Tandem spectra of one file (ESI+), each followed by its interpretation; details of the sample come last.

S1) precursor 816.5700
Intense (30-100%): 631.567. Moderate (10-30%): 629.581 [C42H77O3+ loss of C2H6NO7P] 630.598 [C38H80NO5+ loss of C6H3O5P] 798.588. Faint (0-10%): 183.980 632.272 675.680 780.626 799.617.
Annotation: PS 38:2, C44H82NO10P, [M+H]+; phosphatidylserine by its class-specific fragments. Only the total of carbons and double bonds is known. tR 28.0 min.

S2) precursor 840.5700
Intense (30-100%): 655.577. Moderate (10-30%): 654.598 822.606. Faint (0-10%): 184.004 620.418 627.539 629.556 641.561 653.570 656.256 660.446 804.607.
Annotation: No annotation. tR 28.3 min.

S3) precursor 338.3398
Intense (30-100%): 303.303 [C22H39+ loss of H2O + NH3] 321.314 [C22H41O+ loss of NH3] 338.340 [C22H44NO+ precursor]. Moderate (10-30%): 95.085 [C7H11+] 97.101 [C7H13+] 109.101 [C8H13+] 111.116 [C8H15+] 114.091 [C6H12NO+] 121.101 [C9H13+] 128.106 [C7H14NO+] 135.116 [C10H15+] 149.132 [C11H17+ loss of C11H27NO] 163.147 [C12H19+ loss of C10H25NO]. Faint (0-10%): 100.075 [C5H10NO+] 107.085 [C8H11+] 111.080 [C7H11O+] 123.116 [C9H15+] 125.096 [C8H13O+] 125.132 [C9H17+] 139.111 [C9H15O+ loss of C13H29N] 142.122 [C8H16NO+ loss of C14H28] 153.127 [C10H17O+ loss of C12H27N] 156.138 [C9H18NO+ loss of C13H26] 170.153 [C10H20NO+ loss of C12H24] 177.163 [C13H21+ loss of C9H23NO] 184.169 [C11H22NO+ loss of C11H22] 191.178 198.184 [C12H24NO+ loss of C10H20].
Annotation: Likely formula C22H43NO ([M+H]+, ion C22H44NO+). Likely class: Fatty Acyls. Estimated probability 0.97. tR 28.8 min.

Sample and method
Source: Homo sapiens
Acquired on: LTQ Orbitrap Velos
Preparation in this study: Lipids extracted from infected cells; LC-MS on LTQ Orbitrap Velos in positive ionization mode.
Strain: 2B4
Material: cells
Time: 48 h post-infection
Treatment: icSARS-CoV infection
Dose: MOI 5
Method: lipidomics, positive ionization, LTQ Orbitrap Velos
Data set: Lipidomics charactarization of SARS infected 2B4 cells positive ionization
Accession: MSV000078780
